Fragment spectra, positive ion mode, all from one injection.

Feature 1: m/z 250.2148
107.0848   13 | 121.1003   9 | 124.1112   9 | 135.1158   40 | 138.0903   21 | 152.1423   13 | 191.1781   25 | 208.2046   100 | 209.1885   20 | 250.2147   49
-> Composition C16H28NO+; not identified further. Estimated probability 0.99. It comes off at 9.2 min.
Annotated peaks: 107.0848 C8H11+ (C8H17NO lost); 121.1003 C9H13+ (C7H15NO lost); 124.1112 C8H14N+ (C8H14O lost); 135.1158 C10H15+ (C6H13NO lost); 138.0903 C8H12NO+ (C8H16 lost); 152.1423 C10H18N+ (C6H10O lost); 191.1781 C14H23+ (C2H5NO lost); 208.2046 C14H26N+ (C2H2O lost); 209.1885 C14H25O+ (C2H3N lost); 250.2147 C16H28NO+ (precursor)

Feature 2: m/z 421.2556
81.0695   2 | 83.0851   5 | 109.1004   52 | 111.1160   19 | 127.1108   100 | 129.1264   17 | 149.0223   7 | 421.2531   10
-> Composition C24H37O6+; not identified further. Estimated probability 0.94. It comes off at 9.9 min.
Annotated peaks: 83.0851 C6H11+; 109.1004 C8H13+; 111.1160 C8H15+; 127.1108 C8H15O+; 129.1264 C8H17O+; 149.0223 C8H5O3+; 421.2531 C24H37O6+ (precursor)

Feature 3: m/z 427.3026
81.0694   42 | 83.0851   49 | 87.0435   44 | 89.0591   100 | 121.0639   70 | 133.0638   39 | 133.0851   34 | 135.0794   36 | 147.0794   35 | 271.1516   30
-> Likely formula C24H42O6 ([M+H]+, ion C24H43O6+). Estimated probability 0.80. It comes off at 9.6 min.
Annotated peaks: 81.0694 C6H9+; 83.0851 C6H11+; 87.0435 C4H7O2+; 121.0639 C8H9O+; 133.0638 C9H9O+; 135.0794 C9H11O+; 147.0794 C10H11O+; 271.1516 C14H23O5+ (C10H20O lost)

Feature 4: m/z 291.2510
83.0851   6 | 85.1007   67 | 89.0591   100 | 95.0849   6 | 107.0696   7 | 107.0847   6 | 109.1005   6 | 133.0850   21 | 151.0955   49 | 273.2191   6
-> Likely formula C16H34O4 ([M+H]+, ion C16H35O4+). Likely class: Organooxygen compounds. Estimated probability 0.96. It comes off at 10.0 min.
Possible structures for C16H34O4 [M+H]+ (probability): 2-[2-(2-decoxyethoxy)ethoxy]ethanol, CCCCCCCCCCOCCOCCOCCO, p=30%; 2-[2-[2-(8-methylnonoxy)ethoxy]ethoxy]ethanol, CC(C)CCCCCCCOCCOCCOCCO, p=16%; 2-[2-[2-(7-methylnonoxy)ethoxy]ethoxy]ethanol, CCC(C)CCCCCCOCCOCCOCCO, p=6%; 2-[2-[2-(3-methylnonoxy)ethoxy]ethoxy]ethanol, CCCCCCC(C)CCOCCOCCOCCO, p=6%; none of these, p=42%
Annotated peaks: 83.0851 C6H11+; 85.1007 C6H13+; 95.0849 C7H11+ (C9H24O4 lost); 107.0696 C4H11O3+ (C12H24O lost); 107.0847 C8H11+ (C8H24O4 lost); 109.1005 C8H13+ (C8H22O4 lost); 151.0955 C6H15O4+ (C10H20 lost)

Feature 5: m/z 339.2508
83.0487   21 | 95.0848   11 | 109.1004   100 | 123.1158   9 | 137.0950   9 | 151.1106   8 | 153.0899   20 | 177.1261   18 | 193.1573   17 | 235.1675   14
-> Likely formula C20H34O4 ([M+H]+, ion C20H35O4+). Estimated probability 0.80. It comes off at 9.7 min.
Annotated peaks: 83.0487 C5H7O+; 95.0848 C7H11+; 109.1004 C8H13+; 123.1158 C9H15+; 137.0950 C9H13O+; 151.1106 C10H15O+ (C10H20O3 lost); 153.0899 C9H13O2+ (C11H22O2 lost); 177.1261 C12H17O+ (C8H18O3 lost); 193.1573 C13H21O+ (C7H14O3 lost); 235.1675 C15H23O2+ (C5H12O2 lost)

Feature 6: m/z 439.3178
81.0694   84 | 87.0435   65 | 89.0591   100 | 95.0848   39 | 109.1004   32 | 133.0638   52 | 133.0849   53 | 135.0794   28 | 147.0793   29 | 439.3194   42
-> Composition C29H43O3+; not identified further. Estimated probability 0.97. It comes off at 9.6 min.
Annotated peaks: 81.0694 C6H9+; 87.0435 C4H7O2+; 95.0848 C7H11+; 109.1004 C8H13+; 133.0638 C9H9O+; 135.0794 C9H11O+; 147.0793 C10H11O+; 439.3194 C29H43O3+ (precursor)

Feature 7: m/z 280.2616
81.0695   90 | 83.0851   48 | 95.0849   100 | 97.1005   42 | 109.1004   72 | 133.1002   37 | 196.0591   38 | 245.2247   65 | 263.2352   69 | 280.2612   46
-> Composition C18H34NO+; not identified further. Estimated probability 0.99. It comes off at 10.0 min.
Annotated peaks: 81.0695 C6H9+ (C12H25NO lost); 83.0851 C6H11+ (C12H23NO lost); 95.0849 C7H11+ (C11H23NO lost); 97.1005 C7H13+ (C11H21NO lost); 109.1004 C8H13+ (C10H21NO lost); 133.1002 C10H13+ (C8H21NO lost); 245.2247 C18H29+ (H2O + NH3 lost); 263.2352 C18H31O+ (NH3 lost); 280.2612 C18H34NO+ (precursor)

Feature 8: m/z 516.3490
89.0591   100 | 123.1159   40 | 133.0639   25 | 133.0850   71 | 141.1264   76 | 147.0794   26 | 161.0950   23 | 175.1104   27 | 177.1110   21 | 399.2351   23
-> Likely formula C27H46O8 ([M+NH4]+, ion C27H50NO8+). Estimated probability 0.97. It comes off at 9.3 min.
Annotated peaks: 123.1159 C9H15+; 133.0639 C9H9O+; 141.1264 C9H17O+; 147.0794 C10H11O+; 161.0950 C11H13O+; 175.1104 C12H15O+; 399.2351 C21H35O7+ (C6H15NO lost)

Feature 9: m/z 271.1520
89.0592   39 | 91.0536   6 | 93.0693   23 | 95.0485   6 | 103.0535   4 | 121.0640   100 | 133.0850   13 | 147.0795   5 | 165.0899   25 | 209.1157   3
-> Composition C14H23O5+; not identified further. May be an in-source fragment. Estimated probability 1.00. It comes off at 9.2 min.
Annotated peaks: 89.0592 C4H9O2+ (C10H14O3 lost); 91.0536 C7H7+ (C7H16O5 lost); 93.0693 C7H9+ (C7H14O5 lost); 95.0485 C6H7O+ (C8H16O4 lost); 103.0535 C8H7+ (C6H16O5 lost); 121.0640 C8H9O+ (C6H14O4 lost); 133.0850 C6H13O3+ (C8H10O2 lost); 147.0795 C10H11O+ (C4H12O4 lost); 165.0899 C10H13O2+ (C4H10O3 lost)

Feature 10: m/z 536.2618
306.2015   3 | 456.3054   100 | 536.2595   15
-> Likely formula C26H43NO7S ([M+Na]+, ion C26H43NNaO7S+). Estimated probability 1.00. It comes off at 9.9 min.
Possible structures for C26H43NO7S [M+Na]+ (probability): Sulfoglycolithocholic acid, CC(CCC(=O)NCC(=O)O)C1CCC2C3CCC4CC(OS(=O)(=O)O)CCC4(C)C3CCC12C, p=30%; none of these, p=70%
Annotated peaks: 456.3054 C26H43NNaO4+ (SO3 lost); 536.2595 C26H43NNaO7S+ (precursor)

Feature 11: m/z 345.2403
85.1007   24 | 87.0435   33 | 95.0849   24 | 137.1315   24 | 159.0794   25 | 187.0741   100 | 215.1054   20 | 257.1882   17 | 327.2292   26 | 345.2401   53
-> Composition C22H33O3+; not identified further. Estimated probability 0.99. It comes off at 9.9 min.
Annotated peaks: 85.1007 C6H13+; 87.0435 C4H7O2+; 95.0849 C7H11+; 137.1315 C10H17+; 159.0794 C11H11O+ (C11H22O2 lost); 187.0741 C12H11O2+ (C10H22O lost); 215.1054 C14H15O2+ (C8H18O lost); 257.1882 C18H25O+ (C4H8O2 lost); 327.2292 C22H31O2+ (H2O lost); 345.2401 C22H33O3+ (precursor)

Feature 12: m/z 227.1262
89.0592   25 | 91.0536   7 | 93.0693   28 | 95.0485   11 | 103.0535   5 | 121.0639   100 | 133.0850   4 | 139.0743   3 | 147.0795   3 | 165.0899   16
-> Composition C12H19O4+; not identified further. Estimated probability 1.00. It comes off at 9.2 min.
Annotated peaks: 89.0592 C4H9O2+ (C8H10O2 lost); 91.0536 C7H7+ (C5H12O4 lost); 93.0693 C7H9+ (C5H10O4 lost); 95.0485 C6H7O+ (C6H12O3 lost); 103.0535 C8H7+ (C4H12O4 lost); 121.0639 C8H9O+ (C4H10O3 lost); 165.0899 C10H13O2+ (C2H6O2 lost)

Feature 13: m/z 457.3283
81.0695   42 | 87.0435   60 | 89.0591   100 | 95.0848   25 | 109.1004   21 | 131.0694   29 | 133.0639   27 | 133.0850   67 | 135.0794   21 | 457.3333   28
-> Composition C29H45O4+; not identified further. Estimated probability 0.98. It comes off at 9.6 min.
Annotated peaks: 81.0695 C6H9+; 87.0435 C4H7O2+; 95.0848 C7H11+; 109.1004 C8H13+; 131.0694 C6H11O3+; 133.0639 C9H9O+; 135.0794 C9H11O+; 457.3333 C29H45O4+ (precursor)

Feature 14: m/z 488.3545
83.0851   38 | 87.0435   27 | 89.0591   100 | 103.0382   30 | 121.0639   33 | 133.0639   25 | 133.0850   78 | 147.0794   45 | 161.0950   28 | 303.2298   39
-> Likely formula C26H46O7 ([M+NH4]+, ion C26H50NO7+). Likely class: Phenol ethers. Estimated probability 0.99. It comes off at 9.3 min.
Annotated peaks: 83.0851 C6H11+; 87.0435 C4H7O2+; 103.0382 C4H7O3+; 121.0639 C8H9O+; 133.0639 C9H9O+; 147.0794 C10H11O+; 161.0950 C11H13O+

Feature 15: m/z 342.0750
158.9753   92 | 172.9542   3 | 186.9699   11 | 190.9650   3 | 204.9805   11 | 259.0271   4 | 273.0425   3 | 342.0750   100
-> [M+H]+ of C15H17Cl2N3O2. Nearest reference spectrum Propiconazole, CCCC1COC(Cn2cncn2)(c2ccc(Cl)cc2Cl)O1; the fit is partial, so an isomer is as likely. It comes off at 9.8 min.
Annotated peaks: 158.9753 C7H5Cl2+ (C8H13N3O2 lost); 172.9542 C7H3Cl2O+ (C8H15N3O lost); 186.9699 C8H5Cl2O+ (C7H13N3O lost); 190.9650 C7H5Cl2O2+ (C8H13N3 lost); 204.9805 C8H7Cl2O2+ (C7H11N3 lost); 259.0271 C12H13Cl2O2+ (C3H5N3 lost); 273.0425 C13H15Cl2O2+ (C2H3N3 lost); 342.0750 C15H18Cl2N3O2+ (precursor)

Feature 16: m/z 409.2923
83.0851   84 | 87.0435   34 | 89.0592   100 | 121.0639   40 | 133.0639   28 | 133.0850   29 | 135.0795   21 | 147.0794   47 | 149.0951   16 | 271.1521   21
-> Composition C24H41O5+; not identified further. Estimated probability 0.99. It comes off at 9.5 min.
Annotated peaks: 83.0851 C6H11+; 87.0435 C4H7O2+; 121.0639 C8H9O+; 133.0639 C9H9O+; 135.0795 C9H11O+; 147.0794 C10H11O+; 149.0951 C10H13O+; 271.1521 C14H23O5+ (C10H18 lost)

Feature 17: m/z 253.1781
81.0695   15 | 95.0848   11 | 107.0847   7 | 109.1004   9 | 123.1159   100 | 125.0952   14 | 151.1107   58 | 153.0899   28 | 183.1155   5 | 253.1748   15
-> Level 3: related to the [M+H-H2O]+ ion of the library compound, CC(=O)CCCCC(=O)CCCCC(=O)O, with +C3H6 (+42.0470 Da). That gives C15H25O3+. The formula is firmer than the structure. It comes off at 10.0 min.
Annotated peaks: 81.0695 C6H9+ (C9H16O3 lost); 95.0848 C7H11+ (C8H14O3 lost); 107.0847 C8H11+ (C7H14O3 lost); 109.1004 C8H13+ (C7H12O3 lost); 123.1159 C9H15+ (C6H10O3 lost); 125.0952 C8H13O+ (C7H12O2 lost); 151.1107 C10H15O+ (C5H10O2 lost); 153.0899 C9H13O2+ (C6H12O lost)

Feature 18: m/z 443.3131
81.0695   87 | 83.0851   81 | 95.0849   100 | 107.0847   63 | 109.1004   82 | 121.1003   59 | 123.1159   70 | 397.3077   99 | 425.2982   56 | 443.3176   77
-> Not annotated. It comes off at 9.8 min.

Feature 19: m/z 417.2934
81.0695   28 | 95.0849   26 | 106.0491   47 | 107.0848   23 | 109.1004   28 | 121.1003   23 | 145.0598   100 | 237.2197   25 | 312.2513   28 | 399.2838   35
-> Likely formula C21H40N2O6 ([M+H]+, ion C21H41N2O6+). Estimated probability 0.96. It comes off at 10.0 min.
Possible structures for C21H40N2O6 [M+H]+ (probability): CCCCCCCCCCCCCC(O)CC(=O)NCC(=O)NC(CO)C(=O)O (in silico), p=12%; CC(C)CCCCCCCCCCC(O)CC(=O)NCC(=O)NC(CO)C(=O)O (in silico), p=6%; none of these, p=82%
Annotated peaks: 81.0695 C6H9+; 95.0849 C7H11+; 106.0491 C3H8NO3+; 107.0848 C8H11+; 109.1004 C8H13+; 121.1003 C9H13+; 145.0598 C5H9N2O3+; 237.2197 C16H29O+ (C5H12N2O5 lost); 312.2513 C18H34NO3+ (C3H7NO3 lost); 399.2838 C21H39N2O5+ (H2O lost)

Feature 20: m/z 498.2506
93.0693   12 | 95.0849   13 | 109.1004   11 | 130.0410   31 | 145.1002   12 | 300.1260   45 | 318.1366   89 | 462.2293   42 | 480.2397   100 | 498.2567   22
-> Formula C21H39NO12 ([M+H]+), rings plus double bonds: 3. No structure assigned. It comes off at 9.9 min.
Annotated peaks: 93.0693 C7H9+; 95.0849 C7H11+; 109.1004 C8H13+; 130.0410 C9H6O+•; 145.1002 C11H13+; 300.1260 C10H22NO9+ (C11H18O3 lost); 318.1366 C10H24NO10+ (C11H16O2 lost); 462.2293 C21H36NO10+ (2 H2O lost); 480.2397 C21H38NO11+ (H2O lost); 498.2567 C21H40NO12+ (precursor)

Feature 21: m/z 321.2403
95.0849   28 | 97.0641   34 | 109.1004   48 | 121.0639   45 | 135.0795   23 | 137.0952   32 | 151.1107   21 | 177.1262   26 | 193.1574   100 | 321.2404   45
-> Composition C20H33O3+; not identified further. Estimated probability 1.00. It comes off at 9.7 min.
Annotated peaks: 95.0849 C7H11+; 97.0641 C6H9O+; 109.1004 C8H13+; 121.0639 C8H9O+; 135.0795 C9H11O+ (C11H22O2 lost); 137.0952 C9H13O+ (C11H20O2 lost); 151.1107 C10H15O+ (C10H18O2 lost); 177.1262 C12H17O+ (C8H16O2 lost); 193.1574 C13H21O+ (C7H12O2 lost); 321.2404 C20H33O3+ (precursor)

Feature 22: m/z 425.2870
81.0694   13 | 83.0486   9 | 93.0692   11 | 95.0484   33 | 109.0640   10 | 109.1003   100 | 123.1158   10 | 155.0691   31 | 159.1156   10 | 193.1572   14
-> Composition C24H41O6+; not identified further. Estimated probability 1.00. It comes off at 9.4 min.
Annotated peaks: 81.0694 C6H9+; 83.0486 C5H7O+; 93.0692 C7H9+; 95.0484 C6H7O+; 109.0640 C7H9O+; 109.1003 C8H13+; 123.1158 C9H15+; 155.0691 C8H11O3+; 159.1156 C12H15+; 193.1572 C13H21O+

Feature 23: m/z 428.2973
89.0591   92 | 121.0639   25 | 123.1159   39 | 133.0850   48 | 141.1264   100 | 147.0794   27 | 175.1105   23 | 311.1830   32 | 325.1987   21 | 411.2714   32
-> Likely formula C23H38O6 ([M+NH4]+, ion C23H42NO6+). Estimated probability 0.99. It comes off at 9.3 min.
Annotated peaks: 121.0639 C8H9O+; 123.1159 C9H15+; 141.1264 C9H17O+; 147.0794 C10H11O+; 175.1105 C12H15O+; 311.1830 C17H27O5+ (C6H15NO lost); 325.1987 C18H29O5+ (C5H13NO lost); 411.2714 C23H39O6+ (NH3 lost)

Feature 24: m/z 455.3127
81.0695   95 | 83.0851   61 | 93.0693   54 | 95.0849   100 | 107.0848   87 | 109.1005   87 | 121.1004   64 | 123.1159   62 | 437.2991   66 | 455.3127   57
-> Composition C29H43O4+; not identified further. Estimated probability 0.99. It comes off at 9.9 min.
Annotated peaks: 81.0695 C6H9+; 83.0851 C6H11+; 93.0693 C7H9+; 95.0849 C7H11+; 107.0848 C8H11+; 109.1005 C8H13+; 121.1004 C9H13+; 123.1159 C9H15+; 455.3127 C29H43O4+ (precursor)

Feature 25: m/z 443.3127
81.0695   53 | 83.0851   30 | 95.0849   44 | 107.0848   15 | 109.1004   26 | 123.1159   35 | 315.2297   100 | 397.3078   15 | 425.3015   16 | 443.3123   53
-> Composition C28H43O4+; not identified further. Estimated probability 1.00. It comes off at 9.5 min.
Annotated peaks: 81.0695 C6H9+; 83.0851 C6H11+; 95.0849 C7H11+; 107.0848 C8H11+; 109.1004 C8H13+; 123.1159 C9H15+; 315.2297 C21H31O2+ (C7H12O2 lost); 397.3078 C27H41O2+ (CH2O2 lost); 425.3015 C28H41O3+ (H2O lost); 443.3123 C28H43O4+ (precursor)

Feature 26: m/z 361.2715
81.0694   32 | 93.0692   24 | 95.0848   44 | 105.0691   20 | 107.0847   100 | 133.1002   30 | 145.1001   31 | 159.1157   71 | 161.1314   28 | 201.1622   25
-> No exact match. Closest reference: Dihydrotestosterone, CC12CCC3C(CCC4CC(=O)CCC43C)C1CCC2O ([M+H]+ 291.2319), shifted by +70.0419 (+C4H6O). Likely C23H36O3, observed as [M+H]+. The formula is firmer than the structure. It comes off at 9.8 min.
Annotated peaks: 81.0694 C6H9+; 93.0692 C7H9+; 95.0848 C7H11+; 105.0691 C8H9+; 107.0847 C8H11+; 133.1002 C10H13+; 145.1001 C11H13+; 159.1157 C12H15+; 161.1314 C12H17+; 201.1622 C15H21+ (C8H16O3 lost)

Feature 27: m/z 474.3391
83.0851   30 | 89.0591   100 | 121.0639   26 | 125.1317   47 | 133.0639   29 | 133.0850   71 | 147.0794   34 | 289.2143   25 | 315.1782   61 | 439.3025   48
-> Likely formula C25H44O7 ([M+NH4]+, ion C25H48NO7+). Estimated probability 0.99. It comes off at 9.3 min.
Annotated peaks: 83.0851 C6H11+; 121.0639 C8H9O+; 125.1317 C9H17+; 133.0639 C9H9O+; 147.0794 C10H11O+; 315.1782 C16H27O6+ (C9H21NO lost); 439.3025 C25H43O6+ (H2O + NH3 lost)

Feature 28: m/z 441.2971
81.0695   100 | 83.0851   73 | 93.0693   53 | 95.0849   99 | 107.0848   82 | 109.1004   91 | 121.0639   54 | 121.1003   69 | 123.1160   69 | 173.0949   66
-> Composition C28H41O4+; not identified further. Estimated probability 0.98. It comes off at 9.8 min.
Annotated peaks: 81.0695 C6H9+; 83.0851 C6H11+; 93.0693 C7H9+; 95.0849 C7H11+; 107.0848 C8H11+; 109.1004 C8H13+; 121.0639 C8H9O+; 121.1003 C9H13+; 123.1160 C9H15+; 173.0949 C12H13O+

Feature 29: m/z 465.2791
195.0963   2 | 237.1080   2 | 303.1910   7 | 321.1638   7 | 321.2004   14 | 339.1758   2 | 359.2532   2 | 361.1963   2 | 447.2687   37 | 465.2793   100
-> Likely formula C24H42O7 ([M+Na]+, ion C24H42NaO7+). Estimated probability 0.98. It comes off at 9.4 min.
Annotated peaks: 237.1080 C11H18NaO4+; 303.1910 C17H28NaO3+ (C7H14O4 lost); 321.2004 C17H30NaO4+ (C7H12O3 lost); 339.1758 C16H28NaO6+ (C8H14O lost); 359.2532 C21H36NaO3+ (C3H6O4 lost); 361.1963 C19H30NaO5+ (C5H12O2 lost); 447.2687 C24H40NaO6+ (H2O lost); 465.2793 C24H42NaO7+ (precursor)

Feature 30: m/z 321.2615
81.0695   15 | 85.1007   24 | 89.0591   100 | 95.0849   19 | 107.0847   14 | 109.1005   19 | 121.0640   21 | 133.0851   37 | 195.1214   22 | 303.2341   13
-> Likely formula C17H36O5 ([M+H]+, ion C17H37O5+). Estimated probability 0.96. It comes off at 9.8 min.
Possible structures for C17H36O5 [M+H]+ (probability): 2-[2-[2-(2-nonoxyethoxy)ethoxy]ethoxy]ethanol, CCCCCCCCCOCCOCCOCCOCCO, p=19%; none of these, p=81%
Annotated peaks: 81.0695 C6H9+; 85.1007 C6H13+; 95.0849 C7H11+; 107.0847 C8H11+; 109.1005 C8H13+; 121.0640 C8H9O+; 195.1214 C8H19O5+ (C9H18 lost)

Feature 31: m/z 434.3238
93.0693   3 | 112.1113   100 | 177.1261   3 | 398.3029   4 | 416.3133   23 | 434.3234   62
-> Composition C26H44NO4+; not identified further. Estimated probability 1.00. It comes off at 9.9 min.
Annotated peaks: 112.1113 C7H14N+; 398.3029 C26H40NO2+ (2 H2O lost); 416.3133 C26H42NO3+ (H2O lost); 434.3234 C26H44NO4+ (precursor)

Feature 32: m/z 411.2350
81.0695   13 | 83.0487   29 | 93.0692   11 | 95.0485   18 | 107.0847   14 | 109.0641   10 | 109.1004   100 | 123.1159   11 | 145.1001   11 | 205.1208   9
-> Composition C22H35O7+; not identified further. Estimated probability 1.00. It comes off at 9.4 min.
Annotated peaks: 81.0695 C6H9+; 83.0487 C5H7O+; 93.0692 C7H9+; 95.0485 C6H7O+; 107.0847 C8H11+; 109.0641 C7H9O+; 109.1004 C8H13+; 123.1159 C9H15+; 145.1001 C11H13+; 205.1208 C13H17O2+

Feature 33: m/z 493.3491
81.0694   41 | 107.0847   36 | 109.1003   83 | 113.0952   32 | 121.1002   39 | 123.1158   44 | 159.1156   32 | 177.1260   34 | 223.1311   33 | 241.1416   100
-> Composition C29H49O6+; not identified further. Estimated probability 1.00. It comes off at 9.7 min.
Annotated peaks: 81.0694 C6H9+; 107.0847 C8H11+; 109.1003 C8H13+; 113.0952 C7H13O+; 121.1002 C9H13+; 123.1158 C9H15+; 159.1156 C12H15+; 177.1260 C12H17O+; 223.1311 C13H19O3+; 241.1416 C13H21O4+

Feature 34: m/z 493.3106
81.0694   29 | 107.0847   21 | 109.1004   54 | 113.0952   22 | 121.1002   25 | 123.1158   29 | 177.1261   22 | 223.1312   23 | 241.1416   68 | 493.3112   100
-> Likely formula C26H46O7 ([M+Na]+, ion C26H46NaO7+). This ion alone may not settle the call. Estimated probability 0.91. It comes off at 9.8 min.
Annotated peaks: 81.0694 C6H9+; 107.0847 C8H11+; 109.1004 C8H13+; 113.0952 C7H13O+; 121.1002 C9H13+; 123.1158 C9H15+; 177.1261 C12H17O+; 223.1312 C13H19O3+; 241.1416 C13H21O4+; 493.3112 C26H46NaO7+ (precursor)

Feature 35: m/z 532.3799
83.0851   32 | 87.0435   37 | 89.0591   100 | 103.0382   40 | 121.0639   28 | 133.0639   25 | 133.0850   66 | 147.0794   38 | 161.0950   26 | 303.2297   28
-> Likely formula C28H50O8 ([M+NH4]+, ion C28H54NO8+). Estimated probability 0.98. It comes off at 9.3 min.
Possible structures for C28H50O8 [M+NH4]+ (probability): CC(C)(C)CC(C)(C)c1ccc(OCCOCCOCCOCCOCCOCCOCCO)cc1, p=16%; none of these, p=84%
Annotated peaks: 83.0851 C6H11+; 87.0435 C4H7O2+; 103.0382 C4H7O3+; 121.0639 C8H9O+; 133.0639 C9H9O+; 147.0794 C10H11O+; 161.0950 C11H13O+

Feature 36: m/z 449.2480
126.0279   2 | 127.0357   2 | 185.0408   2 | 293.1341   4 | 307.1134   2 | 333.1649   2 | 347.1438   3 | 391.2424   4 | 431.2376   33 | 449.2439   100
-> No annotation. It comes off at 9.4 min.

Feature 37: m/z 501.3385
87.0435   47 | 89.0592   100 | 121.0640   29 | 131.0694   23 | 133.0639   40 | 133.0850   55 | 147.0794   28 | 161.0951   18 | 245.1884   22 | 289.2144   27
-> Likely formula C27H48O8 ([M+H]+, ion C27H49O8+). Estimated probability 0.97. It comes off at 9.2 min.
Annotated peaks: 87.0435 C4H7O2+; 121.0640 C8H9O+; 131.0694 C6H11O3+; 133.0639 C9H9O+; 147.0794 C10H11O+; 161.0951 C11H13O+; 245.1884 C17H25O+

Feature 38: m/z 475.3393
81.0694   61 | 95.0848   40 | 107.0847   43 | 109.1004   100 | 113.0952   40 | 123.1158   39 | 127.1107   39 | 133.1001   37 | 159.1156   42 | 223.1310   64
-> Composition C29H47O5+; not identified further. Estimated probability 0.98. It comes off at 9.7 min.
Annotated peaks: 81.0694 C6H9+; 95.0848 C7H11+; 107.0847 C8H11+; 109.1004 C8H13+; 113.0952 C7H13O+; 123.1158 C9H15+; 127.1107 C8H15O+; 133.1001 C10H13+; 159.1156 C12H15+; 223.1310 C13H19O3+

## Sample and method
Source given for the study: environmental samples
MS platform: Q Exactive
Study design: Non-targeted metabolomics of solid-phase extracted dissolved organic matter from seawater and sea spray aerosol produced in a marine aerosol reactor tank during induced phytoplankton blooms. Samples come from several bloom stages and blanks.
Preparation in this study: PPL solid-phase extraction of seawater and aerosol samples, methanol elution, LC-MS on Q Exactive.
Time: bloom 3
Extract: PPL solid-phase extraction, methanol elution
Data set: IIN - MART2018 Sea Spray Aerosol
Keywords: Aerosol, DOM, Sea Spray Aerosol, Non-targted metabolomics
